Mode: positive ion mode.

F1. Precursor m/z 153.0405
56.0498 = 4
82.0651 = 6
84.0444 = 4
84.0808 = 6
102.0219 = 4
110.0349 = 58 = C4H4N3O+ loss of HNCO
128.0454 = 7
130.0166 = 6
136.0142 = 6
153.0407 = 100 = C5H5N4O2+ precursor
Best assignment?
C5H5N4O2+; most likely C5H4N4O2 as [M+H]+. No structure assigned. Confidence 0.95. Elutes at 0.7 min.
Structure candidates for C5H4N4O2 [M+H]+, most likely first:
- Oxypurinol, O=c1nc2[nH][nH]cc-2c(=O)[nH]1, p=12%
- something else, p=88%

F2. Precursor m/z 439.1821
74.0601 = 6 = C3H8NO+
84.0444 = 8 = C4H6NO+
84.0808 = 6 = C5H10N+
86.0965 = 8 = C5H12N+
110.0713 = 11 = C5H8N3+
120.0808 = 100 = C8H10N+
159.0765 = 15 = C6H11N2O3+
217.0976 = 6 = C12H13N2O2+
235.1071 = 8 = C12H15N2O3+
263.1026 = 12 = C13H15N2O4+ loss of C6H12N2O4
Annotation?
C19H27N4O8+; most likely C19H26N4O8 as [M+H]+. No structure assigned. Class: Polypeptides. Confidence 1.00. Elutes at 1.6 min.
Structure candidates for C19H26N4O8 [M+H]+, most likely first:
- CC(O)C(NC(=O)CNC(=O)C(CC(=O)O)NC(=O)C(N)Cc1ccccc1)C(=O)O (in silico), p=20%
- something else, p=80%

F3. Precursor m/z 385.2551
70.0652 = 100 = C4H8N+
84.0808 = 13 = C5H10N+
86.0964 = 17 = C5H12N+
110.0713 = 20 = C5H8N3+
112.0869 = 11 = C5H10N3+
116.0707 = 8 = C5H10NO2+
175.1190 = 16 = C6H15N4O2+
229.1548 = 7 = C11H21N2O3+ loss of C6H12N4O
253.0756 = 11
385.2560 = 78 = C17H33N6O4+ precursor
What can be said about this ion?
C17H33N6O4+; most likely C17H32N6O4 as [M+H]+. No structure assigned. Class: Polypeptides. Confidence 0.97. Elutes at 0.8 min.
Structure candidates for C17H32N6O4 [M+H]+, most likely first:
- leucylprolylarginine, CC(C)CC(N)C(=O)N1CCCC1C(=O)NC(CCCN=C(N)N)C(=O)O, p=18%
- Ile-Pro-Arg, CCC(C)C(N)C(=O)N1CCCC1C(=O)NC(CCCN=C(N)N)C(=O)O, p=12%
- something else, p=70%

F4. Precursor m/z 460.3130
70.0652 = 11 = C4H8N+
72.0808 = 15 = C4H10N+
84.0444 = 12 = C4H6NO+
84.0808 = 100 = C5H10N+
86.0964 = 51 = C5H12N+
129.1023 = 62 = C6H13N2O+
147.0765 = 6 = C5H11N2O3+
183.1493 = 6 = C10H19N2O+
228.1708 = 6 = C11H22N3O2+
341.2544 = 6 = C17H33N4O3+ loss of C4H9NO3
Identity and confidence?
C21H42N5O6+; most likely C21H41N5O6 as [M+H]+. No structure assigned. Confidence 0.95. Elutes at 0.9 min.
Structure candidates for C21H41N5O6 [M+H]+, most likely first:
- CC(C)CC(NC(=O)C(NC(=O)C(N)CCCCN)C(C)C)C(=O)NC(C(=O)O)C(C)O (in silico), p=8%
- CCC(C)C(NC(=O)C(NC(=O)C(N)CCCCN)C(C)C)C(=O)NC(C(=O)O)C(C)O (in silico), p=3%
- something else, p=89%

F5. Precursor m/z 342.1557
70.0652 = 84 = C4H8N+
83.0604 = 9 = C4H7N2+
93.0448 = 6 = C5H5N2+
110.0713 = 100 = C5H8N3+
116.0706 = 13 = C5H10NO2+
156.0768 = 9 = C6H10N3O2+ loss of C11H10N2O
199.1078 = 16 = C9H15N2O3+ loss of C8H5N3
227.1027 = 34
324.1456 = 8 = C17H18N5O2+ loss of H2O
342.1579 = 19 = C17H20N5O3+ precursor
Best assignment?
The ion is C17H20N5O3+. Confidence 1.00. Elutes at 0.7 min.

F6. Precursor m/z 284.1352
70.0652 = 41 = C4H8N+
83.0603 = 8 = C4H7N2+
110.0713 = 100 = C5H8N3+ loss of C6H10N2O4
116.0706 = 13 = C5H10NO2+ loss of C6H8N4O2
141.1022 = 11 = C7H13N2O+ loss of C4H5N3O3
152.0566 = 53 = C5H6N5O+ loss of C6H12O3
156.0768 = 14 = C6H10N3O2+ loss of C5H8N2O2
169.0971 = 12 = C8H13N2O2+ loss of C3H5N3O2
249.0982 = 8 = C11H13N4O3+ loss of H2O + NH3
284.1348 = 17 = C11H18N5O4+ precursor
Which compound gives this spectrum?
C11H18N5O4+; most likely C11H17N5O4 as [M+H]+. No structure assigned. Class: Carboxylic acids and derivatives. Confidence 0.97. Elutes at 0.7 min.
Structure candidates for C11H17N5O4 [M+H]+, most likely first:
- Histidylglutamine, NC(=O)CCC(NC(=O)C(N)Cc1c[nH]cn1)C(=O)O, p=11%
- glutaminylhistidine, NC(=O)CCC(N)C(=O)NC(Cc1cnc[nH]1)C(=O)O, p=5%
- something else, p=84%

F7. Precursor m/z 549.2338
60.0447 = 27 = C2H6NO+
72.0809 = 25 = C4H10N+
84.0445 = 100 = C4H6NO+
86.0965 = 92 = C5H12N+
101.0709 = 23 = C4H9N2O+
102.0551 = 38 = C4H8NO2+
173.0920 = 26 = C7H13N2O3+
183.0769 = 25 = C8H11N2O3+
200.1032 = 31 = C8H14N3O3+
260.1062 = 29
What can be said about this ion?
C21H37N6O9S+; most likely C21H36N6O9S as [M+H]+. No structure assigned. Confidence 0.99. Elutes at 1.8 min.

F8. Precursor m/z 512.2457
70.0652 = 4 = C4H8N+
83.0605 = 8 = C4H7N2+
84.0443 = 4 = C4H6NO+
86.0964 = 7 = C5H12N+
93.0448 = 6 = C5H5N2+
110.0713 = 100 = C5H8N3+
207.0876 = 4 = C9H11N4O2+
252.1092 = 12 = C10H14N5O3+
381.1525 = 4 = C15H21N6O6+ loss of C6H13NO2
512.2422 = 18 = C21H34N7O8+ precursor
Which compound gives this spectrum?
C21H34N7O8+; most likely C21H33N7O8 as [M+H]+. No structure assigned. Confidence 0.97. Elutes at 0.9 min.

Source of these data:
Organism or sample type: Mus musculus
Instrument: Q Exactive
This injection: time: 89 days post infection; health: Chagas disease; method: C8 reverse phase, positive mode, Q Exactive ddMS2; setting: duodenum; distance from anus: 50 cm; material: small intestine tissue; treatment: Trypanosoma cruzi infection
Dataset: Mice GIMap Small-Intestine Positive
MassIVE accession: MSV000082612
